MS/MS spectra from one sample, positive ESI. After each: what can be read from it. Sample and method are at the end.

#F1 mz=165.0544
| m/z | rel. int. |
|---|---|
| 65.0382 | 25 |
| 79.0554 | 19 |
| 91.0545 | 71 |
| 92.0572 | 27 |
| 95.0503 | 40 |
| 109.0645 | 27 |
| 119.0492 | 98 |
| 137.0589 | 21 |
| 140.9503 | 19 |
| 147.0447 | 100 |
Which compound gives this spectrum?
Composition C9H9O3+; not identified further. (p = 1.00). Eluted at 795 s.
Fragment ions: 65.0382 C5H5+; 91.0545 C7H7+ (C2H2O3 lost); 109.0645 C7H9O+ (C2O2 lost); 119.0492 C8H7O+ (CH2O2 lost); 137.0589 C8H9O2+ (CO lost); 147.0447 C9H7O2+ (H2O lost)

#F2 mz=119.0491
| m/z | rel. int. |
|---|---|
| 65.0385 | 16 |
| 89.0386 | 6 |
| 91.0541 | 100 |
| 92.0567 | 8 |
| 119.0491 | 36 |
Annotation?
Composition C8H7O+; not identified further. May be an in-source fragment. (p = 0.96). Eluted at 780 s.
Fragment ions: 65.0385 C5H5+ (C3H2O lost); 89.0386 C7H5+ (CH2O lost); 91.0541 C7H7+ (CO lost); 119.0491 C8H7O+ (precursor)

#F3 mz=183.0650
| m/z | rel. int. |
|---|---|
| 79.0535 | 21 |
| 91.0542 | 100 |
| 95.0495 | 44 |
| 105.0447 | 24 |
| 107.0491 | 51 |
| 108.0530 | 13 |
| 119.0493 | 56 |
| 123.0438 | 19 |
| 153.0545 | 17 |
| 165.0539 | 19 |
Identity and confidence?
Composition C9H11O4+; not identified further. (p = 1.00). Eluted at 778 s.
Fragment ions: 79.0535 C6H7+; 91.0542 C7H7+ (C2H4O4 lost); 95.0495 C6H7O+ (C3H4O3 lost); 107.0491 C7H7O+ (C2H4O3 lost); 119.0493 C8H7O+ (CH2O2 + H2O lost); 123.0438 C7H7O2+ (C2H4O2 lost); 153.0545 C8H9O3+ (CH2O lost); 165.0539 C9H9O3+ (H2O lost)

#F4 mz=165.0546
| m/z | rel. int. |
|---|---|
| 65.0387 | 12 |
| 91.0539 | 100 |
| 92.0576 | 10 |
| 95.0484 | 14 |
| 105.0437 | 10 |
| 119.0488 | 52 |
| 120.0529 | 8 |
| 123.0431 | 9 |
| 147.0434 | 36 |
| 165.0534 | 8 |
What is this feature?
Composition C9H9O3+; not identified further. Class: Cinnamic acids and derivatives. (p = 1.00). Eluted at 775 s.
Fragment ions: 65.0387 C5H5+; 91.0539 C7H7+ (C2H2O3 lost); 95.0484 C6H7O+ (C3H2O2 lost); 119.0488 C8H7O+ (CH2O2 lost); 147.0434 C9H7O2+ (H2O lost); 165.0534 C9H9O3+ (precursor)

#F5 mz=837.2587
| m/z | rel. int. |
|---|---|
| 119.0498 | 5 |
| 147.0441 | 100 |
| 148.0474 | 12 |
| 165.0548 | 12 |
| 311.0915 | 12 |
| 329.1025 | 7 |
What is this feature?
C42H45O18+ fits the precursor and fragments; [M+H]+ of C42H44O18. Structure not assigned. Eluted at 790 s.
Fragment ions: 119.0498 C8H7O+; 147.0441 C9H7O2+; 165.0548 C9H9O3+; 311.0915 C18H15O5+; 329.1025 C18H17O6+

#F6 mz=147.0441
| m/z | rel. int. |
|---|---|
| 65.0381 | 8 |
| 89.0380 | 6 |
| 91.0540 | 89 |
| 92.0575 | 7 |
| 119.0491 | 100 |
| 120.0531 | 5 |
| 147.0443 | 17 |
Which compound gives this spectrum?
Composition C9H7O2+; not identified further. (p = 1.00). Eluted at 775 s.
Fragment ions: 65.0381 C5H5+ (C4H2O2 lost); 89.0380 C7H5+ (C2H2O2 lost); 91.0540 C7H7+ (C2O2 lost); 119.0491 C8H7O+ (CO lost); 147.0443 C9H7O2+ (precursor)

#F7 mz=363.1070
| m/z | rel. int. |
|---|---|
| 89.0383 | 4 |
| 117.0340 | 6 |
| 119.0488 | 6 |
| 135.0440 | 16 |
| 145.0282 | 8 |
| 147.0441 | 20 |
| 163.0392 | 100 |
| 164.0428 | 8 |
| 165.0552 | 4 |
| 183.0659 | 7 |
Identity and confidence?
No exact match. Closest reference: Chlorogenic Acid, O=C(C=Cc1ccc(O)c(O)c1)OC1CC(O)(C(=O)O)CC(O)C1O ([M+H-H2O]+ 337.0918), shifted by +26.0157 (+C2H2). Ion formula C18H19O8+. Reads as C2H2 more (two carbons and a double bond). The formula is firmer than the structure. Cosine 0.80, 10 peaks. Eluted at 770 s.
Fragment ions: 89.0383 C7H5+; 117.0340 C8H5O+; 135.0440 C8H7O2+; 145.0282 C9H5O2+; 147.0441 C9H7O2+; 163.0392 C9H7O3+

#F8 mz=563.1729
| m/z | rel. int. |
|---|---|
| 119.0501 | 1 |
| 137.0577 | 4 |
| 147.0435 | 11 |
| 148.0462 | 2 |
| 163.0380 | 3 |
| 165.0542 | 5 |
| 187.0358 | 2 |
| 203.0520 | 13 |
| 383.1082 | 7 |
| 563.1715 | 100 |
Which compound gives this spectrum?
Likely formula C25H32O13 ([M+Na]+, ion C25H32NaO13+). (p = 0.96). Eluted at 758 s.
Fragment ions: 119.0501 C8H7O+; 137.0577 C6H10NaO2+; 147.0435 C9H7O2+; 165.0542 C9H9O3+; 187.0358 C9H8NaO3+; 203.0520 C6H12NaO6+; 563.1715 C25H32NaO13+ (precursor)

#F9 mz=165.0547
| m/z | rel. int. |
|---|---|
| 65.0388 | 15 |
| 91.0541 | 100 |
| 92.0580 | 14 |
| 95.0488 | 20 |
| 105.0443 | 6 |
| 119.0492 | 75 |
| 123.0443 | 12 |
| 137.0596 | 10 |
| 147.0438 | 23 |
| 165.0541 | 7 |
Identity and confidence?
Composition C9H9O3+; not identified further. Class: Cinnamic acids and derivatives. (p = 1.00). Eluted at 774 s.
Fragment ions: 65.0388 C5H5+; 91.0541 C7H7+ (C2H2O3 lost); 95.0488 C6H7O+ (C3H2O2 lost); 119.0492 C8H7O+ (CH2O2 lost); 123.0443 C7H7O2+ (C2H2O lost); 137.0596 C8H9O2+ (CO lost); 147.0438 C9H7O2+ (H2O lost); 165.0541 C9H9O3+ (precursor)

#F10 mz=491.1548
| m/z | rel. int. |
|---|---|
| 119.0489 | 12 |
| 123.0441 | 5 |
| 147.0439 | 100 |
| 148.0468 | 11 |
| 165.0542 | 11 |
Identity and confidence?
Composition C24H27O11+; not identified further. (p = 0.96). Eluted at 788 s.
Fragment ions: 119.0489 C8H7O+; 123.0441 C7H7O2+; 147.0439 C9H7O2+; 165.0542 C9H9O3+

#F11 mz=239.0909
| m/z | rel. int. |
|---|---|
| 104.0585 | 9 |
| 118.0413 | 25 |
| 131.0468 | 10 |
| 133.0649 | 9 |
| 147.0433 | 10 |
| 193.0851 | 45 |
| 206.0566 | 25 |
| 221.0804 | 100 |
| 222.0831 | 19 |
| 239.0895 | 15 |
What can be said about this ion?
Composition C12H15O5+; not identified further. (p = 1.00). Eluted at 793 s.
Fragment ions: 118.0413 C8H6O+•; 133.0649 C9H9O+; 147.0433 C9H7O2+ (C3H8O3 lost); 193.0851 C11H13O3+ (CH2O2 lost); 206.0566 C11H10O4+•; 221.0804 C12H13O4+ (H2O lost); 239.0895 C12H15O5+ (precursor)

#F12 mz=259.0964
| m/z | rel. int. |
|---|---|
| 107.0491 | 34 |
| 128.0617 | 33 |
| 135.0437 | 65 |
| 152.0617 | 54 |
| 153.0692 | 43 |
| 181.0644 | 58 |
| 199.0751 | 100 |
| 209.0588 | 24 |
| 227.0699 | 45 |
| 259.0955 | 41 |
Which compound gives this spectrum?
[M+H]+ of Isorhapontigenin (C15H14O4); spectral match. COc1cc(C=Cc2cc(O)cc(O)c2)ccc1O. Eluted at 767 s.
Fragment ions: 107.0491 C7H7O+; 128.0617 C10H8+•; 135.0437 C8H7O2+; 152.0617 C12H8+•; 153.0692 C12H9+; 181.0644 C13H9O+ (C2H6O3 lost); 199.0751 C13H11O2+ (C2H4O2 lost); 209.0588 C14H9O2+ (CH6O2 lost); 227.0699 C14H11O3+ (CH4O lost); 259.0955 C15H15O4+ (precursor)

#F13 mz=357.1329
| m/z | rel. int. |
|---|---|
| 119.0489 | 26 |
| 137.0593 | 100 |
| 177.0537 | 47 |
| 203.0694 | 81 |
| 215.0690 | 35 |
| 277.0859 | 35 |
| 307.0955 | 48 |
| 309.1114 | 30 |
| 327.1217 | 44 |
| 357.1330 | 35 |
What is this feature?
Composition C20H21O6+; not identified further. (p = 1.00). Eluted at 774 s.
Fragment ions: 119.0489 C8H7O+; 137.0593 C8H9O2+; 177.0537 C10H9O3+; 203.0694 C12H11O3+; 277.0859 C18H13O3+ (C2H8O3 lost); 307.0955 C19H15O4+ (CH6O2 lost); 309.1114 C19H17O4+ (CH4O2 lost); 327.1217 C19H19O5+ (CH2O lost); 357.1330 C20H21O6+ (precursor)

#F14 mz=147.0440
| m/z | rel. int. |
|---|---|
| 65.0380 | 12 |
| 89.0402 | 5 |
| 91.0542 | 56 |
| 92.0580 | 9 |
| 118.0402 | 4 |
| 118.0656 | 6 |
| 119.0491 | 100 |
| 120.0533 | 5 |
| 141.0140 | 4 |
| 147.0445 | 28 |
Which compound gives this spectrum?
Composition C9H7O2+; not identified further. May be an in-source fragment. (p = 1.00). Eluted at 769 s.
Fragment ions: 65.0380 C5H5+ (C4H2O2 lost); 91.0542 C7H7+ (C2O2 lost); 119.0491 C8H7O+ (CO lost); 147.0445 C9H7O2+ (precursor)

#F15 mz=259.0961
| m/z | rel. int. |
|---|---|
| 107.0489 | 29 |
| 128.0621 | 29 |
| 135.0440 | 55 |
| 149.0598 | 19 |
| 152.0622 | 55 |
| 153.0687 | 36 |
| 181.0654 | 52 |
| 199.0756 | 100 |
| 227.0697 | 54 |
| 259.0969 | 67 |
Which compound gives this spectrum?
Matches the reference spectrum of Isorhapontigenin. Formula C15H14O4, ion [M+H]+, structure COc1cc(C=Cc2cc(O)cc(O)c2)ccc1O. Eluted at 769 s.
Fragment ions: 107.0489 C7H7O+; 128.0621 C10H8+•; 135.0440 C8H7O2+; 149.0598 C9H9O2+; 152.0622 C12H8+•; 181.0654 C13H9O+ (C2H6O3 lost); 199.0756 C13H11O2+ (C2H4O2 lost); 227.0697 C14H11O3+ (CH4O lost); 259.0969 C15H15O4+ (precursor)

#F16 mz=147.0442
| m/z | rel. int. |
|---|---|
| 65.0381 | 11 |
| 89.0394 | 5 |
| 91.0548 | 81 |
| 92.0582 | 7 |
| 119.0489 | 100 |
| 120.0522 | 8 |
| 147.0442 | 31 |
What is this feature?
Composition C9H7O2+; not identified further. (p = 1.00). Eluted at 774 s.
Fragment ions: 65.0381 C5H5+ (C4H2O2 lost); 89.0394 C7H5+ (C2H2O2 lost); 91.0548 C7H7+ (C2O2 lost); 119.0489 C8H7O+ (CO lost); 147.0442 C9H7O2+ (precursor)

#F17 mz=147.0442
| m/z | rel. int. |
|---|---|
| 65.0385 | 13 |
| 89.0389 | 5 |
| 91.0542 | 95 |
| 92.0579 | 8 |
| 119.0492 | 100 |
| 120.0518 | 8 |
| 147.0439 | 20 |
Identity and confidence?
Composition C9H7O2+; not identified further. (p = 1.00). Eluted at 776 s.
Fragment ions: 65.0385 C5H5+ (C4H2O2 lost); 89.0389 C7H5+ (C2H2O2 lost); 91.0542 C7H7+ (C2O2 lost); 119.0492 C8H7O+ (CO lost); 147.0439 C9H7O2+ (precursor)

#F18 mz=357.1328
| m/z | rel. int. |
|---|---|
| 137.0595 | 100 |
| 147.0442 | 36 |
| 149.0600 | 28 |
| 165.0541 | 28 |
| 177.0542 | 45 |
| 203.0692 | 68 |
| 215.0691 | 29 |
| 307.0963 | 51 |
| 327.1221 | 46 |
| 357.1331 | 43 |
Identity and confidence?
Composition C20H21O6+; not identified further. (p = 1.00). Eluted at 773 s.
Fragment ions: 137.0595 C8H9O2+; 147.0442 C9H7O2+; 149.0600 C9H9O2+; 165.0541 C9H9O3+; 177.0542 C10H9O3+; 307.0963 C19H15O4+ (CH6O2 lost); 327.1221 C19H19O5+ (CH2O lost); 357.1331 C20H21O6+ (precursor)

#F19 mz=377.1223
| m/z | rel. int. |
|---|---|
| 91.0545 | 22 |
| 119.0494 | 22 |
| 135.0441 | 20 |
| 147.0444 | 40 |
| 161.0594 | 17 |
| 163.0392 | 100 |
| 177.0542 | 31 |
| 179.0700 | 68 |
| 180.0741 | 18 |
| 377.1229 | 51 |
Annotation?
Likely formula C19H20O8 ([M+H]+, ion C19H21O8+). (p = 0.86). Eluted at 770 s.
Fragment ions: 91.0545 C7H7+; 119.0494 C8H7O+; 135.0441 C8H7O2+; 147.0444 C9H7O2+; 161.0594 C10H9O2+; 163.0392 C9H7O3+; 177.0542 C10H9O3+; 179.0700 C10H11O3+; 377.1229 C19H21O8+ (precursor)

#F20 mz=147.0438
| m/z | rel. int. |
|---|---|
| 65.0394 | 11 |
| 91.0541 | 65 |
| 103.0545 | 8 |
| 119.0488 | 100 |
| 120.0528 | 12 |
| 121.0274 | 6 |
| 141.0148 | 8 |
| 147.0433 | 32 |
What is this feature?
Composition C9H7O2+; not identified further. May be an in-source fragment. (p = 1.00). Eluted at 768 s.
Fragment ions: 65.0394 C5H5+ (C4H2O2 lost); 91.0541 C7H7+ (C2O2 lost); 103.0545 C8H7+ (CO2 lost); 119.0488 C8H7O+ (CO lost); 147.0433 C9H7O2+ (precursor)

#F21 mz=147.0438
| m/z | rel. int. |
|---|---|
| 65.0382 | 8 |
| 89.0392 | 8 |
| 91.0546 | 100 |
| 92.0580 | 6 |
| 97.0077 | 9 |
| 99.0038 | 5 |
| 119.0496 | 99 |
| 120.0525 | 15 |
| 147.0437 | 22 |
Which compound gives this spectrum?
Composition C9H7O2+; not identified further. (p = 1.00). Eluted at 770 s.
Fragment ions: 65.0382 C5H5+ (C4H2O2 lost); 89.0392 C7H5+ (C2H2O2 lost); 91.0546 C7H7+ (C2O2 lost); 119.0496 C8H7O+ (CO lost); 147.0437 C9H7O2+ (precursor)

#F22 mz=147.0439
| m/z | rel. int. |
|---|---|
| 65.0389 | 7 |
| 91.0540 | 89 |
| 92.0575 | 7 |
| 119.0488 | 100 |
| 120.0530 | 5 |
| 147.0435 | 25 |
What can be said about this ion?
Composition C9H7O2+; not identified further. (p = 1.00). Eluted at 793 s.
Fragment ions: 65.0389 C5H5+ (C4H2O2 lost); 91.0540 C7H7+ (C2O2 lost); 119.0488 C8H7O+ (CO lost); 147.0435 C9H7O2+ (precursor)

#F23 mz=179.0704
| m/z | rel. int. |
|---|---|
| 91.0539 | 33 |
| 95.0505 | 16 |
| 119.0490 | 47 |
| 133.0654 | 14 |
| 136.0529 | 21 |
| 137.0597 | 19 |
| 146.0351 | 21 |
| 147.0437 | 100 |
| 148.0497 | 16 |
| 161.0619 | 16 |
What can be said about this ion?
Likely formula C10H10O3 ([M+H]+, ion C10H11O3+). (p = 0.94). Eluted at 788 s.
Ranked candidates for C10H10O3 [M+H]+: Coniferyl aldehyde, COc1cc(C=CC=O)ccc1O: 0.08; 3-(3-hydroxy-4-methoxyphenyl)prop-2-enal, COc1ccc(C=CC=O)cc1O: 0.05; other: 0.87
Fragment ions: 91.0539 C7H7+ (C3H4O3 lost); 119.0490 C8H7O+ (C2H4O2 lost); 133.0654 C9H9O+ (CH2O2 lost); 136.0529 C8H8O2+•; 137.0597 C8H9O2+ (C2H2O lost); 147.0437 C9H7O2+ (CH4O lost)

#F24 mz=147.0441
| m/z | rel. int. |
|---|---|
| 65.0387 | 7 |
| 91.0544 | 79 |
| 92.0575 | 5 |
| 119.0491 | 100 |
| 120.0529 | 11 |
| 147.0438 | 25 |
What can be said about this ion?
Composition C9H7O2+; not identified further. (p = 1.00). Eluted at 788 s.
Fragment ions: 65.0387 C5H5+ (C4H2O2 lost); 91.0544 C7H7+ (C2O2 lost); 119.0491 C8H7O+ (CO lost); 147.0438 C9H7O2+ (precursor)

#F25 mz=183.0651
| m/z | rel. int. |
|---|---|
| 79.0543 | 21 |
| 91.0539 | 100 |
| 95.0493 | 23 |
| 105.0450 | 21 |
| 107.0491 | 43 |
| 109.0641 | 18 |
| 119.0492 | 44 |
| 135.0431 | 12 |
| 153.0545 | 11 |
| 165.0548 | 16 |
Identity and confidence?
Composition C9H11O4+; not identified further. (p = 1.00). Eluted at 781 s.
Fragment ions: 79.0543 C6H7+; 91.0539 C7H7+ (C2H4O4 lost); 95.0493 C6H7O+ (C3H4O3 lost); 107.0491 C7H7O+ (C2H4O3 lost); 109.0641 C7H9O+ (C2H2O3 lost); 119.0492 C8H7O+ (CH2O2 + H2O lost); 135.0431 C8H7O2+ (CH4O2 lost); 153.0545 C8H9O3+ (CH2O lost); 165.0548 C9H9O3+ (H2O lost)

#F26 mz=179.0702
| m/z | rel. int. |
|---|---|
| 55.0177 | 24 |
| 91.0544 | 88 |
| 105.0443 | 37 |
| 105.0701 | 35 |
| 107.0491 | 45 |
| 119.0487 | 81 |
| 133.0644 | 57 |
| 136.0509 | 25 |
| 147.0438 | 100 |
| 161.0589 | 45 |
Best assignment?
Composition C10H11O3+; not identified further. (p = 1.00). Eluted at 773 s.
Fragment ions: 55.0177 C3H3O+; 91.0544 C7H7+ (C3H4O3 lost); 105.0701 C8H9+ (C2H2O3 lost); 107.0491 C7H7O+ (C3H4O2 lost); 119.0487 C8H7O+ (C2H4O2 lost); 133.0644 C9H9O+ (CH2O2 lost); 136.0509 C8H8O2+•; 147.0438 C9H7O2+ (CH4O lost); 161.0589 C10H9O2+ (H2O lost)

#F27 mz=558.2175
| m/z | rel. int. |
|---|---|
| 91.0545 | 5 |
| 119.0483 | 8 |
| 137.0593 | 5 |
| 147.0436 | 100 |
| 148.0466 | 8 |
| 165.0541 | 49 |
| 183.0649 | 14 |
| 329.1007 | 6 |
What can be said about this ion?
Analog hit: Prinsepiol-4-O-Beta-D-Glucopyranoside | COc1cc(C2OCC3(O)C(c4ccc(OC5OC(CO)C(O)C(O)C5O)c(OC)c4)OCC23O)ccc1O | [M+NH4]+ | delta -12.0000 | -C. So [M+NH4]+ of C25H32O13. The formula is firmer than the structure. Eluted at 760 s.
Fragment ions: 91.0545 C7H7+; 119.0483 C8H7O+; 137.0593 C8H9O2+; 147.0436 C9H7O2+; 165.0541 C9H9O3+; 183.0649 C9H11O4+

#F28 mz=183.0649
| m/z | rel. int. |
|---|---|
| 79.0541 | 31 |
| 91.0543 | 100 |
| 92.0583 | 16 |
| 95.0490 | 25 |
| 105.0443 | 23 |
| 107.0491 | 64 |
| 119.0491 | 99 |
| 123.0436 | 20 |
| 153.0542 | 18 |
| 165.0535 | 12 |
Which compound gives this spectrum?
Composition C9H11O4+; not identified further. (p = 1.00). Eluted at 779 s.
Fragment ions: 79.0541 C6H7+; 91.0543 C7H7+ (C2H4O4 lost); 95.0490 C6H7O+ (C3H4O3 lost); 107.0491 C7H7O+ (C2H4O3 lost); 119.0491 C8H7O+ (CH2O2 + H2O lost); 123.0436 C7H7O2+ (C2H4O2 lost); 153.0542 C8H9O3+ (CH2O lost)

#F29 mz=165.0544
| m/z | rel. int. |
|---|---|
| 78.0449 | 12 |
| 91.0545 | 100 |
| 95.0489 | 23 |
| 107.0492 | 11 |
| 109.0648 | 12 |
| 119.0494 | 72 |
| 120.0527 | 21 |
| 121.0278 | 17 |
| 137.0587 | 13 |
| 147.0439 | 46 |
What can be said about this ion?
Composition C9H9O3+; not identified further. (p = 1.00). Eluted at 785 s.
Fragment ions: 91.0545 C7H7+ (C2H2O3 lost); 95.0489 C6H7O+ (C3H2O2 lost); 107.0492 C7H7O+ (C2H2O2 lost); 109.0648 C7H9O+ (C2O2 lost); 119.0494 C8H7O+ (CH2O2 lost); 121.0278 C7H5O2+ (C2H4O lost); 147.0439 C9H7O2+ (H2O lost)

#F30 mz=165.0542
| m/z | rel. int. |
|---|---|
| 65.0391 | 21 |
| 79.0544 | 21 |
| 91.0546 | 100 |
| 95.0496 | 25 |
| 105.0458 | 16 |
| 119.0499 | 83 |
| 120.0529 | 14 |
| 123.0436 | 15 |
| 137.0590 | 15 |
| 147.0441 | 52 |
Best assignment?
Composition C9H9O3+; not identified further. (p = 1.00). Eluted at 784 s.
Fragment ions: 65.0391 C5H5+; 79.0544 C6H7+ (C3H2O3 lost); 91.0546 C7H7+ (C2H2O3 lost); 95.0496 C6H7O+ (C3H2O2 lost); 119.0499 C8H7O+ (CH2O2 lost); 123.0436 C7H7O2+ (C2H2O lost); 137.0590 C8H9O2+ (CO lost); 147.0441 C9H7O2+ (H2O lost)

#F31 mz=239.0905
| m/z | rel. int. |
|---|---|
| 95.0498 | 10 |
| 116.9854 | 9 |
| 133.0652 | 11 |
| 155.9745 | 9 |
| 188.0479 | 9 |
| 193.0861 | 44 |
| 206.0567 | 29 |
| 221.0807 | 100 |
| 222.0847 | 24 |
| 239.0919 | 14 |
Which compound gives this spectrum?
Composition C12H15O5+; not identified further. (p = 1.00). Eluted at 792 s.
Fragment ions: 95.0498 C6H7O+; 133.0652 C9H9O+; 193.0861 C11H13O3+ (CH2O2 lost); 206.0567 C11H10O4+•; 221.0807 C12H13O4+ (H2O lost); 239.0919 C12H15O5+ (precursor)

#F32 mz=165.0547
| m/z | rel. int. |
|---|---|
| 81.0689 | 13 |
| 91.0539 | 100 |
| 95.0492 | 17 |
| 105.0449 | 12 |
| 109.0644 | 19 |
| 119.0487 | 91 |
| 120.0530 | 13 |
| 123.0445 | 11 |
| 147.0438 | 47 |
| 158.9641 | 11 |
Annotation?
Composition C9H9O3+; not identified further. (p = 1.00). Eluted at 773 s.
Fragment ions: 81.0689 C6H9+ (C3O3 lost); 91.0539 C7H7+ (C2H2O3 lost); 95.0492 C6H7O+ (C3H2O2 lost); 109.0644 C7H9O+ (C2O2 lost); 119.0487 C8H7O+ (CH2O2 lost); 123.0445 C7H7O2+ (C2H2O lost); 147.0438 C9H7O2+ (H2O lost)

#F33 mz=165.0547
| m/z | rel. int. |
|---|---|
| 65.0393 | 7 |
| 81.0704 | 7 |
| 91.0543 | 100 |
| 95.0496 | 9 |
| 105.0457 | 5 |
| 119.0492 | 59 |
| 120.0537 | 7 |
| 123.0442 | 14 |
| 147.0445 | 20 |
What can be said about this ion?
Composition C9H9O3+; not identified further. (p = 1.00). Eluted at 776 s.
Fragment ions: 65.0393 C5H5+; 81.0704 C6H9+ (C3O3 lost); 91.0543 C7H7+ (C2H2O3 lost); 95.0496 C6H7O+ (C3H2O2 lost); 119.0492 C8H7O+ (CH2O2 lost); 123.0442 C7H7O2+ (C2H2O lost); 147.0445 C9H7O2+ (H2O lost)

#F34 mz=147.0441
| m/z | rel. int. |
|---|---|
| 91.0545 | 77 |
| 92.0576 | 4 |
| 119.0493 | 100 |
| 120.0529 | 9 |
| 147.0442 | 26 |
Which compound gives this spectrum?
Composition C9H7O2+; not identified further. (p = 1.00). Eluted at 794 s.
Fragment ions: 91.0545 C7H7+ (C2O2 lost); 119.0493 C8H7O+ (CO lost); 147.0442 C9H7O2+ (precursor)

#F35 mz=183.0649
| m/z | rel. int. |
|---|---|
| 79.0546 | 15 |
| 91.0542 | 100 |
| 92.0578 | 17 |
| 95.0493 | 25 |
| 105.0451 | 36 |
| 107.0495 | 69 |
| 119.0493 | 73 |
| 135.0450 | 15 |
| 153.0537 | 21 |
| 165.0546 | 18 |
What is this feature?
Composition C9H11O4+; not identified further. (p = 1.00). Eluted at 778 s.
Fragment ions: 79.0546 C6H7+; 91.0542 C7H7+ (C2H4O4 lost); 95.0493 C6H7O+ (C3H4O3 lost); 107.0495 C7H7O+ (C2H4O3 lost); 119.0493 C8H7O+ (CH2O2 + H2O lost); 135.0450 C8H7O2+ (CH4O2 lost); 153.0537 C8H9O3+ (CH2O lost); 165.0546 C9H9O3+ (H2O lost)

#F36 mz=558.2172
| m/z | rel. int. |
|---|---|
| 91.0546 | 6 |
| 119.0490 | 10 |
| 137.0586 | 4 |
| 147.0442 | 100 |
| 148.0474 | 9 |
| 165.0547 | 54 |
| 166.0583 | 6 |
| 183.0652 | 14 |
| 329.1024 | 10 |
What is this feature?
Likely formula C25H32O13 ([M+NH4]+, ion C25H36NO13+). (p = 0.99). Eluted at 760 s.
Fragment ions: 91.0546 C7H7+; 119.0490 C8H7O+; 147.0442 C9H7O2+; 165.0547 C9H9O3+; 183.0652 C9H11O4+

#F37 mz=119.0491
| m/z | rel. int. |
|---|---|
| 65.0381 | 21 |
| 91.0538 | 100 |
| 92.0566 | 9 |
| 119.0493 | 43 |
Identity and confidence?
Composition C8H7O+; not identified further. (p = 1.00). Eluted at 779 s.
Ranked candidates: Phenylacetic acid, O=C(O)Cc1ccccc1 as [M+H-H2O]+: 0.30; Benzofuran, c1ccc2occc2c1 as [M+H]+: 0.09; other: 0.61
Fragment ions: 65.0381 C5H5+ (C3H2O lost); 91.0538 C7H7+ (CO lost); 119.0493 C8H7O+ (precursor)

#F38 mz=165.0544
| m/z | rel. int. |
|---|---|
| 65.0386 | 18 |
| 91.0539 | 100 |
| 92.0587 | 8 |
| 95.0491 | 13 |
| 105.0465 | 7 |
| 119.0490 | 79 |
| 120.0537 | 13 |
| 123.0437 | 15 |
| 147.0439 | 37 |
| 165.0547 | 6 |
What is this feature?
Composition C9H9O3+; not identified further. (p = 1.00) Possibly an in-source product of F35. Eluted at 777 s.
Fragment ions: 65.0386 C5H5+; 91.0539 C7H7+ (C2H2O3 lost); 95.0491 C6H7O+ (C3H2O2 lost); 119.0490 C8H7O+ (CH2O2 lost); 123.0437 C7H7O2+ (C2H2O lost); 147.0439 C9H7O2+ (H2O lost); 165.0547 C9H9O3+ (precursor)

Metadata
Species: Stereospermum acuminatissimum
Study design: Dereplication of iridoid-type compounds in an extract of Stereospermum acuminatissimum using GNPS molecular networking.
Project: extraction of irridoids from stereospermum genus.
Keywords: iridoids
MassIVE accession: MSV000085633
